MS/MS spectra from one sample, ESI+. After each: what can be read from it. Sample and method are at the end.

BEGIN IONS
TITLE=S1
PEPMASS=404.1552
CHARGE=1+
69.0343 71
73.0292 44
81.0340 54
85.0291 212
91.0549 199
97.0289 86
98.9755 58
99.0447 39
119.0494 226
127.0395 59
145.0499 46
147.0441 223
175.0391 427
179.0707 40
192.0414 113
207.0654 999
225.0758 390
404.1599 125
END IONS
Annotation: Ion formula C17H26NO10+; adduct and structure open. CE 27.5.

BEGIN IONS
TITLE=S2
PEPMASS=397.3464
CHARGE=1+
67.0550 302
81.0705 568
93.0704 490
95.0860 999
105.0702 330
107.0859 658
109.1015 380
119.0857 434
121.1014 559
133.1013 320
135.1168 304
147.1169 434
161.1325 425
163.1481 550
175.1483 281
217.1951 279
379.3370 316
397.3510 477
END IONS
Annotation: Fragments: 107.0859 C8H11+, 95.0860 C7H11+, 81.0705 C6H9+. Ion formula C28H45O+; adduct and structure open. CE 27.5.

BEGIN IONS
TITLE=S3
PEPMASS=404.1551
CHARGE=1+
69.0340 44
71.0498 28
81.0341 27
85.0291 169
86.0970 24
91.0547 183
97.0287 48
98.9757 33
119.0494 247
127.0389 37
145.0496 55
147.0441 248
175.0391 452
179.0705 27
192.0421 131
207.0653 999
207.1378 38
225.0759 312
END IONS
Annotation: Likely formula C17H22O10 ([M+NH4]+, ion C17H26NO10+). Class: Organooxygen compounds. CE 27.5.
Possible structures for C17H22O10 [M+NH4]+ (probability): Sinapic acid O-glucoside, COc1cc(C=CC(=O)O)cc(OC)c1OC1OC(CO)C(O)C(O)C1O (49%); Sinapoylhexoside, COc1cc(C=CC(=O)OC2OC(CO)C(O)C(O)C2O)cc(OC)c1O (18%); something else (33%)

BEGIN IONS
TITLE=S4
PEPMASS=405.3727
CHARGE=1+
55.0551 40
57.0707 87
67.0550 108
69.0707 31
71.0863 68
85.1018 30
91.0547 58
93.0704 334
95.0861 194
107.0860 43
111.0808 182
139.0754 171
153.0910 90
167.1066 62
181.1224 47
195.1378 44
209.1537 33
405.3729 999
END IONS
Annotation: Formula only (level 4): ion C27H49O2+; adduct uncertain. CE 27.5.

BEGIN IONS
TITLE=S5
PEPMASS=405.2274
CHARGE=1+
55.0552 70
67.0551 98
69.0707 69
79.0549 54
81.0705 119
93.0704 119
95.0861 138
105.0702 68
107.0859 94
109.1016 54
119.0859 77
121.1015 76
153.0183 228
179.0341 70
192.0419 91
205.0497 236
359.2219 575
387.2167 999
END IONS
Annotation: Likely formula C23H32O6 ([M+H]+, ion C23H33O6+). CE 27.5.
Possible structures for C23H32O6 [M+H]+ (probability): O=C(O)CCCCCCCCCCCCCc1cc(=O)c2c(O)cc(O)cc2o1 (in silico) (20%); something else (80%)

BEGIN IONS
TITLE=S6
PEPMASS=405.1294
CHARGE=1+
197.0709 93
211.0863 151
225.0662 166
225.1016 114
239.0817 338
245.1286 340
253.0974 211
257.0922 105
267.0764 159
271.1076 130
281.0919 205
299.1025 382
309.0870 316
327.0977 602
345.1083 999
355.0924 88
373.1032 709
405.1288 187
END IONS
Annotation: Assigned ions: 373.1032 C18H17N2O7+, 345.1083 C17H17N2O6+. Likely formula C19H20N2O8 ([M+H]+, ion C19H21N2O8+). CE 27.5.

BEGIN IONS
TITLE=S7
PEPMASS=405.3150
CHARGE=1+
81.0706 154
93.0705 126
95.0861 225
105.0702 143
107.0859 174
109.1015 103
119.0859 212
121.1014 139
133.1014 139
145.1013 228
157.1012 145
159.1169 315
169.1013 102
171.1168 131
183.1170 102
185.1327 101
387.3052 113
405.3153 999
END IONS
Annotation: Ion formula C29H41O+; adduct and structure open. CE 27.5.

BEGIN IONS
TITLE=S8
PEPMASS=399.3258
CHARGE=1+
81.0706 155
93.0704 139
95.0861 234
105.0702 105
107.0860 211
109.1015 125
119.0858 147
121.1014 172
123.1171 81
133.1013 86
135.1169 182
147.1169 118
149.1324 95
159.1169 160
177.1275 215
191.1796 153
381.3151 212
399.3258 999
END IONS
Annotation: Main product ions: 381.3151 C27H41O+, 177.1275 C12H17O+, 107.0860 C8H11+, 95.0861 C7H11+. Ion formula C27H43O2+; adduct and structure open. CE 27.5.

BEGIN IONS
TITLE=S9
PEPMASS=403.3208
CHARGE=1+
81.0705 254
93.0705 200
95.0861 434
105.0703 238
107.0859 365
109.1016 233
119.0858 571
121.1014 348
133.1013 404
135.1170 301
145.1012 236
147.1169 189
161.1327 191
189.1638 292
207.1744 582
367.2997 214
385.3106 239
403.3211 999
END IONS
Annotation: Ion formula C26H43O3+; adduct and structure open. CE 27.5.

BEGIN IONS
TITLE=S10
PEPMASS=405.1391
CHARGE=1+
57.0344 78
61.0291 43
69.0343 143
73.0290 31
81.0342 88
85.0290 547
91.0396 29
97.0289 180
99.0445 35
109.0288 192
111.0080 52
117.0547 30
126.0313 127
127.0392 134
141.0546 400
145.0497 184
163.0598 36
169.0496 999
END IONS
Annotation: Peaks explained: 169.0496 C8H9O4+, 145.0497 C6H9O4+, 141.0546 C7H9O3+, 109.0288 C6H5O2+, 97.0289 C5H5O2+, 85.0290 C4H5O2+. Likely formula C17H24O11 ([M+H]+, ion C17H25O11+). CE 27.5.

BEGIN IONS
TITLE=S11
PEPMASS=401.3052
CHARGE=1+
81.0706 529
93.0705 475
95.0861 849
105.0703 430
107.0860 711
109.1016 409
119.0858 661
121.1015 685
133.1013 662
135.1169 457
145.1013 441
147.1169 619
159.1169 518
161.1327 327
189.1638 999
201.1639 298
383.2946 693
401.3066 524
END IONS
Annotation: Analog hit: Asiatic Acid | CC1CCC2(C(=O)O)CCC3(C)C(=CCC4C5(C)CC(O)C(O)C(C)(CO)C5CCC43C)C2C1C | [M+H-H2O]+ | delta -70.0419 | -C4H6O. Ion formula C26H41O3+. The formula is firmer than the structure. CE 27.5.

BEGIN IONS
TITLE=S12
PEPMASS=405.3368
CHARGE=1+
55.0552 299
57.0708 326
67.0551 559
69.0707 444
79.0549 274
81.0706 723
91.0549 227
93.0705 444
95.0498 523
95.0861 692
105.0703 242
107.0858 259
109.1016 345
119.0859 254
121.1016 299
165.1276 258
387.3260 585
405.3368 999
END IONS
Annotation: Ion formula C26H45O3+; adduct and structure open. CE 27.5.

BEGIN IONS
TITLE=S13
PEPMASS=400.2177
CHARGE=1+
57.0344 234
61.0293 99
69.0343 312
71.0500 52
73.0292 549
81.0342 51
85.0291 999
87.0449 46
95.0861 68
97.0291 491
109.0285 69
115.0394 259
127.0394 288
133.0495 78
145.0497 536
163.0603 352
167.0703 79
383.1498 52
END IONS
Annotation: Likely formula C16H30O10 ([M+NH4]+, ion C16H34NO10+). CE 27.5.
Possible structures for C16H30O10 [M+NH4]+ (probability): CC(C)CCOC1OC(COC2OCC(O)C(O)C2O)C(O)C(O)C1O (10%); CCCCCOC1OC(COC2OCC(O)C(O)C2O)C(O)C(O)C1O (in silico) (8%); something else (82%)

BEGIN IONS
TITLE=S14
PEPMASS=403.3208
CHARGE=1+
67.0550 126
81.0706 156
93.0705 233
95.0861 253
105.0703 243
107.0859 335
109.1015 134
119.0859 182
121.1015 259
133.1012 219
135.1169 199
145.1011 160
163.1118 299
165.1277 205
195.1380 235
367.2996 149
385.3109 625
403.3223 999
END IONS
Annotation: Assigned ions: 385.3109 C26H41O2+, 163.1118 C11H15O+, 121.1015 C9H13+, 107.0859 C8H11+, 105.0703 C8H9+, 95.0861 C7H11+. Ion formula C26H43O3+; adduct and structure open. CE 27.5.

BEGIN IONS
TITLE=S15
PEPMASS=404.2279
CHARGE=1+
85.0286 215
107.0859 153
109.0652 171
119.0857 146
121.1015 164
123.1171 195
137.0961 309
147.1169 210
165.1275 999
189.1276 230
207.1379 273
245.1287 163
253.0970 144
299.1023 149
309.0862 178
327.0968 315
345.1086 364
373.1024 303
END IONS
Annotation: Likely formula C19H30O8 ([M+NH4]+, ion C19H34NO8+). CE 27.5.
Possible structures for C19H30O8 [M+NH4]+ (probability): CC(=O)CCC1=C(C)C(=O)C(OC2OC(CO)C(O)C(O)C2O)CC1(C)C (7%); CC(=O)C=CC12OC1(C)CC(OC1OC(CO)C(O)C(O)C1O)CC2(C)C (3%); something else (90%)

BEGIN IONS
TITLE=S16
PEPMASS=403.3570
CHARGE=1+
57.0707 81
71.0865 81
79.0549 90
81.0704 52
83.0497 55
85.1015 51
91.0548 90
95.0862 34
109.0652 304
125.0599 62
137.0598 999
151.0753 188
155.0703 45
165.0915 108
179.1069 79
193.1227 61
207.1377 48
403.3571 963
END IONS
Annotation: Ion formula C27H47O2+; adduct and structure open. CE 27.5.
Possible structures for C27H46O2 [M+H]+ (probability): delta-Tocopherol, Cc1cc(O)cc2c1OC(C)(CCCC(C)CCCC(C)CCCC(C)C)CC2 (36%); Cc1cc(O)cc2c1OC(C)C(CCCC(C)CCCC(C)CCCC(C)C)C2 (5%); 2-methyl-6-phytylhydroquinone, CC(=CCc1cc(O)cc(C)c1O)CCCC(C)CCCC(C)CCCC(C)C (3%); CC(=CCc1cc(O)c(C)cc1O)CCCC(C)CCCC(C)CCCC(C)C (3%); something else (53%)

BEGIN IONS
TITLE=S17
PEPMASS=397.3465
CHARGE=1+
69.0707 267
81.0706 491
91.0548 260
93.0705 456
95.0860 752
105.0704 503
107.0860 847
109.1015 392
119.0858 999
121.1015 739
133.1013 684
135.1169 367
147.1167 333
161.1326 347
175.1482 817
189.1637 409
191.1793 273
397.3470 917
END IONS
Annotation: Fragments: 175.1482 C13H19+, 119.0858 C9H11+, 107.0860 C8H11+. Ion formula C28H45O+; adduct and structure open. CE 27.5.
Possible structures for C28H44O [M+H]+ (probability): Vitamin D2, C=C1CCC(O)CC1=CC=C1CCCC2(C)C1CCC2C(C)C=CC(C)C(C)C (8%); C=C(C)C(C)C=CC(C)C1CCC2C3=CCC4CC(O)CCC4(C)C3CCC21C (in silico) (3%); something else (89%)

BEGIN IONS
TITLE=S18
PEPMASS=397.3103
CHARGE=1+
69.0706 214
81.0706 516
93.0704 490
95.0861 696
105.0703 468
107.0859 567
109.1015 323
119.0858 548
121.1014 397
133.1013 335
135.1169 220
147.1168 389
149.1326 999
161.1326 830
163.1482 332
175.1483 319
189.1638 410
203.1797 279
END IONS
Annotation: Level 3: related to the [M+H-H2O]+ ion of Katonic acid methyl ester, COC(=O)C1(C)CCC2(C)CCC3(C)C(=CCC4C5(C)CCC(O)C(C)(C)C5CCC43C)C2C1, with -C4H8 (-56.0626 Da). Ion formula C27H41O2+. The formula is firmer than the structure. CE 27.5.

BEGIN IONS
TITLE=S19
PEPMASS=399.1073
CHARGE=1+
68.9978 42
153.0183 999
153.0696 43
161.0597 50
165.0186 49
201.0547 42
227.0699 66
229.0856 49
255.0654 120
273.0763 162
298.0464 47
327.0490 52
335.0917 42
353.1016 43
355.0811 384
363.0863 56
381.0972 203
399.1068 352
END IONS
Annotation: Ion formula C21H19O8+; adduct and structure open. CE 27.5.

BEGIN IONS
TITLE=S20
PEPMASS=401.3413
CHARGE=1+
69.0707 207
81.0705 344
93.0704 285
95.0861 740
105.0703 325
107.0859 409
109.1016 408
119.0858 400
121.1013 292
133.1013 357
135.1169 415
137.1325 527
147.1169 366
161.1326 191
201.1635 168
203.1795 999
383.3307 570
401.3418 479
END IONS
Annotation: Fragment formulas: 383.3307 C27H43O+, 203.1795 C15H23+, 137.1325 C10H17+, 135.1169 C10H15+, 107.0859 C8H11+, 95.0861 C7H11+. Ion formula C27H45O2+; adduct and structure open. CE 27.5.

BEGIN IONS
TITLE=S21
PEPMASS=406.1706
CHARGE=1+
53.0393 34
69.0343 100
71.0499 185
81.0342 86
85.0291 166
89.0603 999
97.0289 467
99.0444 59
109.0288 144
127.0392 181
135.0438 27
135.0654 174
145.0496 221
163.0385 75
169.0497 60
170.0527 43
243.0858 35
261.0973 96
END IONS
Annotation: Fragments: 145.0496 C6H9O4+, 135.0654 C5H11O4+, 127.0392 C6H7O3+, 97.0289 C5H5O2+, 89.0603 C4H9O2+, 71.0499 C4H7O+. Likely formula C17H24O10 ([M+NH4]+, ion C17H28NO10+). CE 27.5.

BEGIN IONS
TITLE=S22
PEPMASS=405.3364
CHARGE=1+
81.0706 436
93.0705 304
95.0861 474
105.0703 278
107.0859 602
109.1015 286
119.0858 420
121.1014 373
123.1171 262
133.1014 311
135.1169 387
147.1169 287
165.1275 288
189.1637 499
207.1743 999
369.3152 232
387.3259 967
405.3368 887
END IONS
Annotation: Fragment formulas: 387.3259 C26H43O2+, 207.1743 C14H23O+, 107.0859 C8H11+. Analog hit: Panaxatriol | CC1(C)CCCC(C)(C2CCC3(C)C2C(O)CC2C4(C)CCC(O)C(C)(C)C4C(O)CC23C)O1 | [M+H-H2O]+ | delta -54.0470 | -C4H6. Ion formula C26H45O3+. The scaffold is a hypothesis. CE 27.5.

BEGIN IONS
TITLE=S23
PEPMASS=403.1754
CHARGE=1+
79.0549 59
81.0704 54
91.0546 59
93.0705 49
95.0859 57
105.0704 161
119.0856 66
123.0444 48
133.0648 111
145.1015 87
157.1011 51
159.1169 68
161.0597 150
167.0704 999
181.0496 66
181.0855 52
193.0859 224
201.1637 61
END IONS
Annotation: Ion formula C22H27O7+; adduct and structure open. CE 27.5.
Possible structures for C22H28O8 [M+H-H2O]+ (probability): COc1cc(CC(CO)Oc2c(OC)cc(C=CCO)cc2OC)cc(OC)c1O (17%); something else (83%)

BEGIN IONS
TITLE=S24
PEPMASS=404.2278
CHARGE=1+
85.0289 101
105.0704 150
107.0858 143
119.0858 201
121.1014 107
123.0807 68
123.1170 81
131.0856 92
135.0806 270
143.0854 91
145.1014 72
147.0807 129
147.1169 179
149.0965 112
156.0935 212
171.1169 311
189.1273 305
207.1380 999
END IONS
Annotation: Likely formula C19H30O8 ([M+NH4]+, ion C19H34NO8+). Class: Prenol lipids. CE 27.5.

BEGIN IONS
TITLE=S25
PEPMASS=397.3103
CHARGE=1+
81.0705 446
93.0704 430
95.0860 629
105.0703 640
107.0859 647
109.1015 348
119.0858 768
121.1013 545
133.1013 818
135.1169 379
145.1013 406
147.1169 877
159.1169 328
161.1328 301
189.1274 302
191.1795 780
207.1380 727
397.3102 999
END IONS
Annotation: Fragments: 207.1380 C13H19O2+, 191.1795 C14H23+, 147.1169 C11H15+, 133.1013 C10H13+, 119.0858 C9H11+, 107.0859 C8H11+. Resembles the [M+H-H2O]+ spectrum of Ursolic acid (CC1CCC2(C(=O)O)CCC3(C)C(=CCC4C5(C)CCC(O)C(C)(C)C5CCC43C)C2C1C, m/z 439.3571); the precursor differs by -C3H6. That gives C27H41O2+. The scaffold is a hypothesis. CE 27.5.

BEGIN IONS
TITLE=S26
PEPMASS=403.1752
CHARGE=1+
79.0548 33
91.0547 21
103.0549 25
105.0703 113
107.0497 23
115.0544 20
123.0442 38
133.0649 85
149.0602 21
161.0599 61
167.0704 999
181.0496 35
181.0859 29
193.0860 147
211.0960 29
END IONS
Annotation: Peaks explained: 193.0860 C11H13O3+, 167.0704 C9H11O3+, 133.0649 C9H9O+, 105.0703 C8H9+. Ion formula C22H27O7+; adduct and structure open. CE 27.5.
Possible structures for C22H28O8 [M+H-H2O]+ (probability): COc1cc(CC(CO)Oc2c(OC)cc(C=CCO)cc2OC)cc(OC)c1O (18%); something else (82%)

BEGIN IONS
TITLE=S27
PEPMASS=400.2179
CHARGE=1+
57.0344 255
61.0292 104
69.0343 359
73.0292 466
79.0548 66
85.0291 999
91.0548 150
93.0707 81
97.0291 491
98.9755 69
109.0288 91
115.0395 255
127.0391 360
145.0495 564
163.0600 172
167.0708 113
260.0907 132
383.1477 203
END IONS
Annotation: Likely formula C16H30O10 ([M+NH4]+, ion C16H34NO10+). CE 27.5.
Possible structures for C16H30O10 [M+NH4]+ (probability): CC(C)CCOC1OC(COC2OCC(O)C(O)C2O)C(O)C(O)C1O (10%); CCCCCOC1OC(COC2OCC(O)C(O)C2O)C(O)C(O)C1O (in silico) (8%); something else (82%)

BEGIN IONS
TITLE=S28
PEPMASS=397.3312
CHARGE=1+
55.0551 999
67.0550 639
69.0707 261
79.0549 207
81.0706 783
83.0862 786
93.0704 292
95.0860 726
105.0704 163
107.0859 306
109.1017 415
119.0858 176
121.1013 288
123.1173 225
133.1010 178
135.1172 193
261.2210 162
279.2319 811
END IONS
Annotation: Main product ions: 279.2319 C18H31O2+, 55.0551 C4H7+. Ion formula C24H45O4+; adduct and structure open. CE 27.5.

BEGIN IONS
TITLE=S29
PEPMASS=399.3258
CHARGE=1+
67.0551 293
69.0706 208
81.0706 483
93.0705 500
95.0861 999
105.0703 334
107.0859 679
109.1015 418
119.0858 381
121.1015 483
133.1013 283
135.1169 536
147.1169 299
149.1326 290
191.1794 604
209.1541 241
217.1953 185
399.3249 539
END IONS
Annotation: Ion formula C27H43O2+; adduct and structure open. CE 27.5.
Possible structures for C27H44O3 [M+H-H2O]+ (probability): 3-Epicabraleahydroxylactone, CC1(C2CCC3(C)C2CCC2C4(C)CCC(O)C(C)(C)C4CCC23C)CCC(=O)O1 (19%); something else (81%)

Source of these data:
Source given for the study: Ilex latifolia
Acquired on: Q Exactive
Study: Reference metabolome of Ilex latifolia, several tissues, redundant spectra removed
